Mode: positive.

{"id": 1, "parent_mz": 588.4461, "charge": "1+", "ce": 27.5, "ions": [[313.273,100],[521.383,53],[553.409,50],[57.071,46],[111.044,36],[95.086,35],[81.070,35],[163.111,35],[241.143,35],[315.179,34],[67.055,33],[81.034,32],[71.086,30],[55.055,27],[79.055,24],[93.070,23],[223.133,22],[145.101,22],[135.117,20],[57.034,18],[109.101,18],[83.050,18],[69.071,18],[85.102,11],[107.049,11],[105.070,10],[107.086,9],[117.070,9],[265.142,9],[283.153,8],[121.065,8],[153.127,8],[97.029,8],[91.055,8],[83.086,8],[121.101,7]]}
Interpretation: Ion C32H62NO8+, likely [M+NH4]+ of C32H58O8; structure open.
Fragment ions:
  553.409 C32H57O7+ (loss of H2O + NH3)
  521.383 C31H53O6+ (loss of CH9NO2)
  313.273 C19H37O3+
  283.153 C15H23O5+
  265.142 C15H21O4+
  241.143 C13H21O4+
  223.133 C13H19O3+
  163.111 C11H15O+
  153.127 C10H17O+
  145.101 C11H13+
  135.117 C10H15+
  121.101 C9H13+
  121.065 C8H9O+
  117.070 C9H9+
  111.044 C6H7O2+
  109.101 C8H13+
  107.086 C8H11+
  107.049 C7H7O+
  105.070 C8H9+
  97.029 C5H5O2+
  95.086 C7H11+
  93.070 C7H9+
  91.055 C7H7+
  85.102 C6H13+
  83.086 C6H11+
  83.050 C5H7O+
  81.070 C6H9+
  81.034 C5H5O+
  79.055 C6H7+
  71.086 C5H11+
  69.071 C5H9+
  67.055 C5H7+
  57.071 C4H9+
  57.034 C3H5O+
  55.055 C4H7+

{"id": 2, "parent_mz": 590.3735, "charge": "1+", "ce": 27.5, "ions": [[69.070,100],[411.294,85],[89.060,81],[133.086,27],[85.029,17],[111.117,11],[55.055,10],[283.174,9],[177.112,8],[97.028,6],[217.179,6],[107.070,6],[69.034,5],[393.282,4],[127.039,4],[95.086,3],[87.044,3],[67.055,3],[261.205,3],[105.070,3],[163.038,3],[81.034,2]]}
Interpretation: Ion C26H56NO13+, likely [M+NH4]+ of C26H52O13; structure open.
Fragment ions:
  411.294 C20H43O8+ (loss of C6H13NO5)
  283.174 C12H27O7+
  217.179 C12H25O3+
  177.112 C8H17O4+
  133.086 C6H13O3+
  111.117 C8H15+
  107.070 C4H11O3+
  97.028 C5H5O2+
  89.060 C4H9O2+
  85.029 C4H5O2+
  69.070 C5H9+
  69.034 C4H5O+
  55.055 C4H7+

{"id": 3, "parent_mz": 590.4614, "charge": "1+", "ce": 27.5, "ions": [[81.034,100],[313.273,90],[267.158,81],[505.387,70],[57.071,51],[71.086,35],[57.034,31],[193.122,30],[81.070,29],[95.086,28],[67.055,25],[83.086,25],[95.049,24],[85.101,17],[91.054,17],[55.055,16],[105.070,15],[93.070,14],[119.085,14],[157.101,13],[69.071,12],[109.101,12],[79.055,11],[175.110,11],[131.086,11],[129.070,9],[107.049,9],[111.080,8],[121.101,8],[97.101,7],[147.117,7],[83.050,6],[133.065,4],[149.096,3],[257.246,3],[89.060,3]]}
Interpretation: Ion C32H64NO8+, likely [M+NH4]+ of C32H60O8; structure open.
Fragment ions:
  505.387 C31H53O5+ (loss of CH11NO3)
  313.273 C19H37O3+
  267.158 C15H23O4+
  193.122 C12H17O2+
  157.101 C12H13+
  147.117 C11H15+
  131.086 C10H11+
  129.070 C10H9+
  121.101 C9H13+
  119.085 C9H11+
  111.080 C7H11O+
  109.101 C8H13+
  107.049 C7H7O+
  105.070 C8H9+
  97.101 C7H13+
  95.086 C7H11+
  95.049 C6H7O+
  93.070 C7H9+
  91.054 C7H7+
  85.101 C6H13+
  83.086 C6H11+
  83.050 C5H7O+
  81.070 C6H9+
  81.034 C5H5O+
  79.055 C6H7+
  71.086 C5H11+
  69.071 C5H9+
  67.055 C5H7+
  57.071 C4H9+
  57.034 C3H5O+
  55.055 C4H7+

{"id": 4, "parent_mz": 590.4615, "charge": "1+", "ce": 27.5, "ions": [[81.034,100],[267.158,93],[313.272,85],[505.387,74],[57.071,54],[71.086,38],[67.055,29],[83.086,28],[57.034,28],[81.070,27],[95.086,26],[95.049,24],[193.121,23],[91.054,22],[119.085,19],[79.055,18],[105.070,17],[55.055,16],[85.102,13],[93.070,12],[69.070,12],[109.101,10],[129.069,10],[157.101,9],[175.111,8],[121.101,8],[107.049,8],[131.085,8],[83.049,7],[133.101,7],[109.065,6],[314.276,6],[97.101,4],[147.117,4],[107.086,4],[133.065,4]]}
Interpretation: Ion C32H64NO8+, likely [M+NH4]+ of C32H60O8; structure open.
Fragment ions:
  505.387 C31H53O5+ (loss of CH11NO3)
  313.272 C19H37O3+
  267.158 C15H23O4+
  193.121 C12H17O2+
  175.111 C12H15O+
  157.101 C12H13+
  133.101 C10H13+
  131.085 C10H11+
  129.069 C10H9+
  121.101 C9H13+
  119.085 C9H11+
  109.101 C8H13+
  109.065 C7H9O+
  107.049 C7H7O+
  105.070 C8H9+
  97.101 C7H13+
  95.086 C7H11+
  95.049 C6H7O+
  93.070 C7H9+
  91.054 C7H7+
  85.102 C6H13+
  83.086 C6H11+
  83.049 C5H7O+
  81.070 C6H9+
  81.034 C5H5O+
  79.055 C6H7+
  71.086 C5H11+
  69.070 C5H9+
  67.055 C5H7+
  57.071 C4H9+
  57.034 C3H5O+
  55.055 C4H7+

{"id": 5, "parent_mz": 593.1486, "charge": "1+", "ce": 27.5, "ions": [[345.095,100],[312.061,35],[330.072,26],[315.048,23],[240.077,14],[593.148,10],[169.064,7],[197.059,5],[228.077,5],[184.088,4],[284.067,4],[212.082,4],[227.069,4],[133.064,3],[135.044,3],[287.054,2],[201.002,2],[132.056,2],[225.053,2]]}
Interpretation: Ion C27H29O15+, likely [M+H]+ of C27H28O15; structure open. Class: Flavonoids.
Fragment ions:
  593.148 precursor
  345.095 C18H17O7+
  330.072 C17H14O7+•
  312.061 C17H12O6+•
  240.077 C15H12O3+•
  197.059 C13H9O2+
  169.064 C12H9O+

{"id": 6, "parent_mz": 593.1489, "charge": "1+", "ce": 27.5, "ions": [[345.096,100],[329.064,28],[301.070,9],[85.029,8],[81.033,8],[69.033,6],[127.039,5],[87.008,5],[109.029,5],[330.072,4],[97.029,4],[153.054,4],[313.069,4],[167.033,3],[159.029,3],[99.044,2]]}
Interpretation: Ion C27H29O15+, likely [M+H]+ of C27H28O15; structure open. Class: Flavonoids.
Ranked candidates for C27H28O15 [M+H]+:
  COc1cc(O)c2c(=O)c(OC3OC(COC(=O)CC(=O)O)C(O)C(O)C3O)c(-c3ccc(OC)c(OC)c3)oc2c1 (in silico) 16%
  something else 84%
Fragment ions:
  345.096 C18H17O7+
  329.064 C17H13O7+
  301.070 C16H13O6+
  153.054 C8H9O3+
  127.039 C6H7O3+
  109.029 C6H5O2+
  97.029 C5H5O2+
  87.008 C3H3O3+
  85.029 C4H5O2+
  81.033 C5H5O+
  69.033 C4H5O+

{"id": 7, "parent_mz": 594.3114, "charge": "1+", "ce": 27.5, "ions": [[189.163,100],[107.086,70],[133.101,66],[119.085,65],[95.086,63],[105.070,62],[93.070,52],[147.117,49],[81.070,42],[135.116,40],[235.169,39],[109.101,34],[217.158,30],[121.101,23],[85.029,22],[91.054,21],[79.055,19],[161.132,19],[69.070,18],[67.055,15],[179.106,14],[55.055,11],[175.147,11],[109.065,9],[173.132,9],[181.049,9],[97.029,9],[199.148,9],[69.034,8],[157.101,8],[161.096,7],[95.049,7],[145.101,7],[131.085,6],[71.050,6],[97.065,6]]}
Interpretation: Ion C27H48NO13+, likely [M+NH4]+ of C27H44O13; structure open.
Fragment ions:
  235.169 C15H23O2+
  217.158 C15H21O+
  199.148 C15H19+
  189.163 C14H21+
  181.049 C9H9O4+
  179.106 C11H15O2+
  175.147 C13H19+
  173.132 C13H17+
  161.132 C12H17+
  161.096 C11H13O+
  157.101 C12H13+
  147.117 C11H15+
  145.101 C11H13+
  135.116 C10H15+
  133.101 C10H13+
  131.085 C10H11+
  121.101 C9H13+
  119.085 C9H11+
  109.101 C8H13+
  109.065 C7H9O+
  107.086 C8H11+
  105.070 C8H9+
  97.065 C6H9O+
  97.029 C5H5O2+
  95.086 C7H11+
  95.049 C6H7O+
  93.070 C7H9+
  91.054 C7H7+
  85.029 C4H5O2+
  81.070 C6H9+
  79.055 C6H7+
  71.050 C4H7O+
  69.070 C5H9+
  69.034 C4H5O+
  67.055 C5H7+
  55.055 C4H7+

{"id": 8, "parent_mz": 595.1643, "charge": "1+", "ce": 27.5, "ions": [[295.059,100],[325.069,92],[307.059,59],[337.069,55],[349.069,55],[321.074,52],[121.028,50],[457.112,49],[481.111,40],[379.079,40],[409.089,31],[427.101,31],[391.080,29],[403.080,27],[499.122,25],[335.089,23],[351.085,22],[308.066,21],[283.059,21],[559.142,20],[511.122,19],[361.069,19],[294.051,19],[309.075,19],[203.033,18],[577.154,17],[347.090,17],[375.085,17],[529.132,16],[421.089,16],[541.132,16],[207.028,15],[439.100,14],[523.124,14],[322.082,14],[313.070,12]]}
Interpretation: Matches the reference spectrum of Vicenin 2. Formula C27H30O15, ion [M+H]+, structure c1(=O)cc(-c2ccc(O)cc2)oc2c(C3OC(CO)C(O)C(O)C3O)c(O)c(C3OC(CO)C(O)C(O)C3O)c(O)c12. Class: Phenylpropanoids and polyketides / Flavonoids.
Fragment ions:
  577.154 C27H29O14+ (loss of H2O)
  559.142 C27H27O13+ (loss of 2 H2O)
  541.132 C27H25O12+ (loss of 3 H2O)
  529.132 C26H25O12+ (loss of CH6O3)
  523.124 C27H23O11+ (loss of H8O4)
  511.122 C26H23O11+ (loss of CH8O4)
  499.122 C25H23O11+ (loss of C2H8O4)
  481.111 C25H21O10+ (loss of C2H10O5)
  457.112 C23H21O10+ (loss of C4H10O5)
  427.101 C22H19O9+ (loss of C5H12O6)
  351.085 C20H15O6+
  325.069 C18H13O6+
  322.082 C19H14O5+•
  321.074 C19H13O5+
  309.075 C18H13O5+
  307.059 C18H11O5+
  295.059 C17H11O5+
  294.051 C17H10O5+•
  207.028 C10H7O5+
  203.033 C11H7O4+
  121.028 C7H5O2+

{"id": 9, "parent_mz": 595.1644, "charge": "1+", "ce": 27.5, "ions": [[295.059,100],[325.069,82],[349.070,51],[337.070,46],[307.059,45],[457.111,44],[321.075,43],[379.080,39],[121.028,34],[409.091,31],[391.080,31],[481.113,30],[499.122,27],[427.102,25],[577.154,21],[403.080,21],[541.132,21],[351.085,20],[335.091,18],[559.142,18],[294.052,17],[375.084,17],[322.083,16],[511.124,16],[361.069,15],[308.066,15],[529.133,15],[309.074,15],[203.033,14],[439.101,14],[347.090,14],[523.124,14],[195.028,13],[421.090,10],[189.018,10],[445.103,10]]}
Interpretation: [M+H]+, C27H30O15, C1(c2c(O)c(C3OC(CO)C(O)C(O)C3O)c(O)c3c(=O)cc(-c4ccc(O)cc4)oc23)OC(CO)C(O)C(O)C1O, Vicenin 2 [level 2] Isomers are not excluded. Belongs to Flavonoids.
Fragment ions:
  577.154 C27H29O14+ (loss of H2O)
  559.142 C27H27O13+ (loss of 2 H2O)
  541.132 C27H25O12+ (loss of 3 H2O)
  529.133 C26H25O12+ (loss of CH6O3)
  523.124 C27H23O11+ (loss of H8O4)
  511.124 C26H23O11+ (loss of CH8O4)
  499.122 C25H23O11+ (loss of C2H8O4)
  481.113 C25H21O10+ (loss of C2H10O5)
  457.111 C23H21O10+ (loss of C4H10O5)
  427.102 C22H19O9+ (loss of C5H12O6)
  351.085 C20H15O6+
  337.070 C19H13O6+
  335.091 C20H15O5+
  325.069 C18H13O6+
  322.083 C19H14O5+•
  321.075 C19H13O5+
  307.059 C18H11O5+
  295.059 C17H11O5+
  294.052 C17H10O5+•
  203.033 C11H7O4+
  121.028 C7H5O2+

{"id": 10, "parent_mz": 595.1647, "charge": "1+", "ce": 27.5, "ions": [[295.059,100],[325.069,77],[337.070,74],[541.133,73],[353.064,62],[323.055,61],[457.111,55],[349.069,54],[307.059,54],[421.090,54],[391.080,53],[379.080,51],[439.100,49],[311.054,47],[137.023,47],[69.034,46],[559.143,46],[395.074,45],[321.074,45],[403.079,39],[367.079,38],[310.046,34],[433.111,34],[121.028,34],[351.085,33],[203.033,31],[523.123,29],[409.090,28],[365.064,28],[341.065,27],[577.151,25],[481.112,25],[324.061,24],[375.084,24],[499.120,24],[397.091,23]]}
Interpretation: Ion formula C27H31O15+; adduct and structure open. Class: Flavonoids.
Fragment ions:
  559.143 C27H27O13+ (loss of 2 H2O)
  541.133 C27H25O12+ (loss of 3 H2O)
  523.123 C27H23O11+ (loss of H8O4)
  481.112 C25H21O10+ (loss of C2H10O5)
  457.111 C23H21O10+ (loss of C4H10O5)
  433.111 C21H21O10+ (loss of C6H10O5)
  397.091 C21H17O8+ (loss of C6H14O7)
  353.064 C19H13O7+
  351.085 C20H15O6+
  341.065 C18H13O7+
  337.070 C19H13O6+
  325.069 C18H13O6+
  324.061 C18H12O6+•
  323.055 C18H11O6+
  321.074 C19H13O5+
  311.054 C17H11O6+
  310.046 C17H10O6+•
  307.059 C18H11O5+
  295.059 C17H11O5+
  203.033 C11H7O4+
  137.023 C7H5O3+
  121.028 C7H5O2+
  69.034 C4H5O+

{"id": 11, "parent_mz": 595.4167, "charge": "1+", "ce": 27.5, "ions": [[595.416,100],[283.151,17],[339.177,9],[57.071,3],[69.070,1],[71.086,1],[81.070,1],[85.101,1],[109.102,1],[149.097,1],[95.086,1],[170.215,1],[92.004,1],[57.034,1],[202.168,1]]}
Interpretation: Ion C32H60NaO8+, likely [M+Na]+ of C32H60O8; structure open. Class: Glycerolipids.
Fragment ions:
  595.416 precursor
  339.177 C16H28NaO6+
  283.151 C13H24NaO5+
  149.097 C10H13O+
  109.102 C8H13+
  95.086 C7H11+
  85.101 C6H13+
  81.070 C6H9+
  71.086 C5H11+
  69.070 C5H9+
  57.071 C4H9+
  57.034 C3H5O+

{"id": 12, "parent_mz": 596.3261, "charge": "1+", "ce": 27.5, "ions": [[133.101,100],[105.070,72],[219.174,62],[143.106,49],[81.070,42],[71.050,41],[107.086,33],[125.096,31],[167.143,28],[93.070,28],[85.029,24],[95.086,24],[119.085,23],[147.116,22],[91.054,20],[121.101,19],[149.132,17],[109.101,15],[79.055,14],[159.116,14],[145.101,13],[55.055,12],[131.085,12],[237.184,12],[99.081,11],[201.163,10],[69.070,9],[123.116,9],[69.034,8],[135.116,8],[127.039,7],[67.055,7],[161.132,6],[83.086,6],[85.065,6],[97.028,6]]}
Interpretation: Ion C27H50NO13+, likely [M+NH4]+ of C27H46O13; structure open.
Fragment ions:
  237.184 C15H25O2+
  219.174 C15H23O+
  201.163 C15H21+
  167.143 C11H19O+
  161.132 C12H17+
  159.116 C12H15+
  149.132 C11H17+
  147.116 C11H15+
  145.101 C11H13+
  143.106 C8H15O2+
  135.116 C10H15+
  133.101 C10H13+
  131.085 C10H11+
  127.039 C6H7O3+
  125.096 C8H13O+
  123.116 C9H15+
  121.101 C9H13+
  119.085 C9H11+
  109.101 C8H13+
  107.086 C8H11+
  105.070 C8H9+
  99.081 C6H11O+
  97.028 C5H5O2+
  95.086 C7H11+
  93.070 C7H9+
  91.054 C7H7+
  85.065 C5H9O+
  85.029 C4H5O2+
  83.086 C6H11+
  81.070 C6H9+
  79.055 C6H7+
  71.050 C4H7O+
  69.070 C5H9+
  69.034 C4H5O+
  67.055 C5H7+
  55.055 C4H7+

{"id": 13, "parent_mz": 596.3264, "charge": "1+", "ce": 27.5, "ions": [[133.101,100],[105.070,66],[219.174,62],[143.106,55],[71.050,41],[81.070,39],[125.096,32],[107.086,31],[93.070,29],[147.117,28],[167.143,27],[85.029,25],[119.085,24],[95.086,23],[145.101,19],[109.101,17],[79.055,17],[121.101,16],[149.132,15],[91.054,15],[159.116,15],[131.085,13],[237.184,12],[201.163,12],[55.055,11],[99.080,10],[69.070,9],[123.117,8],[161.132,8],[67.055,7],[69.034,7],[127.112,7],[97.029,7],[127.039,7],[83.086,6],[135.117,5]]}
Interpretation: Ion C27H50NO13+, likely [M+NH4]+ of C27H46O13; structure open.
Fragment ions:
  237.184 C15H25O2+
  219.174 C15H23O+
  201.163 C15H21+
  167.143 C11H19O+
  161.132 C12H17+
  159.116 C12H15+
  149.132 C11H17+
  147.117 C11H15+
  145.101 C11H13+
  143.106 C8H15O2+
  135.117 C10H15+
  133.101 C10H13+
  131.085 C10H11+
  127.112 C8H15O+
  127.039 C6H7O3+
  125.096 C8H13O+
  123.117 C9H15+
  121.101 C9H13+
  119.085 C9H11+
  109.101 C8H13+
  107.086 C8H11+
  105.070 C8H9+
  99.080 C6H11O+
  97.029 C5H5O2+
  95.086 C7H11+
  93.070 C7H9+
  91.054 C7H7+
  85.029 C4H5O2+
  83.086 C6H11+
  81.070 C6H9+
  79.055 C6H7+
  71.050 C4H7O+
  69.070 C5H9+
  69.034 C4H5O+
  67.055 C5H7+
  55.055 C4H7+

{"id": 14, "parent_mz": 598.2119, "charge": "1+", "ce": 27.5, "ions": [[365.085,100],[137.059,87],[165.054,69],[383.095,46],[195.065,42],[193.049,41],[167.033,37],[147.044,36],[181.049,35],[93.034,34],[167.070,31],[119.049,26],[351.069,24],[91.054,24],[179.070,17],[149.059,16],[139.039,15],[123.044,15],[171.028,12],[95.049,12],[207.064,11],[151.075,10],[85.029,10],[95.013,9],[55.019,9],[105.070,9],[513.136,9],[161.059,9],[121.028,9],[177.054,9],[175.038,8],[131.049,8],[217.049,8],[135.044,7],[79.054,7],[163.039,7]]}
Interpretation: Ion C27H36NO14+, likely [M+NH4]+ of C27H32O14; structure open.
Fragment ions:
  383.095 C17H19O10+
  365.085 C17H17O9+
  217.049 C12H9O4+
  207.064 C11H11O4+
  195.065 C10H11O4+
  193.049 C10H9O4+
  181.049 C9H9O4+
  179.070 C10H11O3+
  177.054 C10H9O3+
  175.038 C10H7O3+
  171.028 C7H7O5+
  167.070 C9H11O3+
  167.033 C8H7O4+
  165.054 C9H9O3+
  163.039 C9H7O3+
  161.059 C10H9O2+
  151.075 C9H11O2+
  149.059 C9H9O2+
  147.044 C9H7O2+
  139.039 C7H7O3+
  137.059 C8H9O2+
  135.044 C8H7O2+
  131.049 C9H7O+
  123.044 C7H7O2+
  121.028 C7H5O2+
  119.049 C8H7O+
  105.070 C8H9+
  95.049 C6H7O+
  95.013 C5H3O2+
  93.034 C6H5O+
  91.054 C7H7+
  85.029 C4H5O2+
  79.054 C6H7+
  55.019 C3H3O+

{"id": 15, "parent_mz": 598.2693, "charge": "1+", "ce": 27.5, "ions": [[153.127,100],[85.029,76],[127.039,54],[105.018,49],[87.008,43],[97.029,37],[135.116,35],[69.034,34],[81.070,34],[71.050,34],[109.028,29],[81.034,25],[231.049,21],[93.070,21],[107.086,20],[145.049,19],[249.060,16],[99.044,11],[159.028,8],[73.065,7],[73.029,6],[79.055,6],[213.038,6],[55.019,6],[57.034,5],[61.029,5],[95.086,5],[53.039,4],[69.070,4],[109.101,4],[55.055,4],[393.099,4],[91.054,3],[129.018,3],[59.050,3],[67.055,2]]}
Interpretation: Ion C25H44NO15+, likely [M+NH4]+ of C25H40O15; structure open.
Fragment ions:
  249.060 C9H13O8+
  231.049 C9H11O7+
  213.038 C9H9O6+
  159.028 C6H7O5+
  153.127 C10H17O+
  145.049 C6H9O4+
  135.116 C10H15+
  127.039 C6H7O3+
  109.028 C6H5O2+
  107.086 C8H11+
  105.018 C3H5O4+
  99.044 C5H7O2+
  97.029 C5H5O2+
  95.086 C7H11+
  93.070 C7H9+
  87.008 C3H3O3+
  85.029 C4H5O2+
  81.070 C6H9+
  81.034 C5H5O+
  79.055 C6H7+
  73.065 C4H9O+
  73.029 C3H5O2+
  71.050 C4H7O+
  69.034 C4H5O+
  61.029 C2H5O2+
  57.034 C3H5O+
  55.019 C3H3O+
  53.039 C4H5+

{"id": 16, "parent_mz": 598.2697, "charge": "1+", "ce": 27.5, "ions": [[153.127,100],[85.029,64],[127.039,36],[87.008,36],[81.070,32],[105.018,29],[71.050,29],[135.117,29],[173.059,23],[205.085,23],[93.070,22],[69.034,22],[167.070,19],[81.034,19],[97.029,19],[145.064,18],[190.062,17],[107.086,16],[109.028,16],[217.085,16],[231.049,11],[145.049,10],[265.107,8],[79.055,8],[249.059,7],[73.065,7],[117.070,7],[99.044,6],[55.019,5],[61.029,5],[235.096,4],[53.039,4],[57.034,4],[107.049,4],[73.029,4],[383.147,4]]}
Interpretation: Ion C25H44NO15+, likely [M+NH4]+ of C25H40O15; structure open.
Fragment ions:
  265.107 C14H17O5+
  235.096 C13H15O4+
  231.049 C9H11O7+
  217.085 C13H13O3+
  205.085 C12H13O3+
  190.062 C11H10O3+•
  173.059 C11H9O2+
  167.070 C9H11O3+
  153.127 C10H17O+
  145.064 C10H9O+
  145.049 C6H9O4+
  135.117 C10H15+
  127.039 C6H7O3+
  117.070 C9H9+
  109.028 C6H5O2+
  107.086 C8H11+
  107.049 C7H7O+
  105.018 C3H5O4+
  99.044 C5H7O2+
  97.029 C5H5O2+
  93.070 C7H9+
  87.008 C3H3O3+
  85.029 C4H5O2+
  81.070 C6H9+
  81.034 C5H5O+
  79.055 C6H7+
  73.065 C4H9O+
  71.050 C4H7O+
  69.034 C4H5O+
  61.029 C2H5O2+
  57.034 C3H5O+
  55.019 C3H3O+
  53.039 C4H5+

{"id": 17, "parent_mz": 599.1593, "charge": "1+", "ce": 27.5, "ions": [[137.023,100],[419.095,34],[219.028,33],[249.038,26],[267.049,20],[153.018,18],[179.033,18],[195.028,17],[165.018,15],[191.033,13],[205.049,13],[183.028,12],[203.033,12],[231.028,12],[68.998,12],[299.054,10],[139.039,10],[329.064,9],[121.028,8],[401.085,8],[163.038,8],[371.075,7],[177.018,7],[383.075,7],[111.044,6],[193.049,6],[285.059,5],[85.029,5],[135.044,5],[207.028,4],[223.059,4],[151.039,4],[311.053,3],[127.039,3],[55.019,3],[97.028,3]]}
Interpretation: Ion C26H31O16+, likely [M+H]+ of C26H30O16; structure open.
Fragment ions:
  371.075 C19H15O8+
  299.054 C16H11O6+
  285.059 C12H13O8+
  267.049 C12H11O7+
  249.038 C12H9O6+
  231.028 C12H7O5+
  219.028 C11H7O5+
  207.028 C10H7O5+
  205.049 C11H9O4+
  203.033 C11H7O4+
  195.028 C9H7O5+
  193.049 C10H9O4+
  191.033 C10H7O4+
  183.028 C8H7O5+
  179.033 C9H7O4+
  177.018 C9H5O4+
  165.018 C8H5O4+
  163.038 C9H7O3+
  153.018 C7H5O4+
  139.039 C7H7O3+
  137.023 C7H5O3+
  135.044 C8H7O2+
  121.028 C7H5O2+
  111.044 C6H7O2+
  85.029 C4H5O2+
  68.998 C3HO2+

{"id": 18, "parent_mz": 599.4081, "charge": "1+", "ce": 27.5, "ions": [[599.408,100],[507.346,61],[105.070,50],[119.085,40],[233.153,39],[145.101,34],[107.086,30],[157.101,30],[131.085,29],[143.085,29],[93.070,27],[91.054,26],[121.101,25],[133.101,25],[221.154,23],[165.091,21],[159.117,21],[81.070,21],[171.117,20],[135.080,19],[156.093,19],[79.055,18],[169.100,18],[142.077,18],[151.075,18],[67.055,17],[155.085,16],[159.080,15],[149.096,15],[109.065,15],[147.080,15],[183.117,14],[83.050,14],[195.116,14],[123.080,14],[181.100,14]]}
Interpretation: Ion formula C40H55O4+; adduct and structure open. Class: Prenol lipids.
Fragment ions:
  599.408 precursor
  507.346 C33H47O4+ (loss of C7H8)
  233.153 C15H21O2+
  221.154 C14H21O2+
  195.116 C15H15+
  183.117 C14H15+
  181.100 C14H13+
  171.117 C13H15+
  169.100 C13H13+
  165.091 C10H13O2+
  159.117 C12H15+
  159.080 C11H11O+
  157.101 C12H13+
  156.093 C12H12+•
  155.085 C12H11+
  151.075 C9H11O2+
  149.096 C10H13O+
  147.080 C10H11O+
  145.101 C11H13+
  143.085 C11H11+
  142.077 C11H10+•
  135.080 C9H11O+
  133.101 C10H13+
  131.085 C10H11+
  123.080 C8H11O+
  121.101 C9H13+
  119.085 C9H11+
  109.065 C7H9O+
  107.086 C8H11+
  105.070 C8H9+
  93.070 C7H9+
  91.054 C7H7+
  83.050 C5H7O+
  81.070 C6H9+
  79.055 C6H7+
  67.055 C5H7+

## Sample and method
Organism listed for the study: Nerium oleander
Acquired on: Q Exactive
Dataset: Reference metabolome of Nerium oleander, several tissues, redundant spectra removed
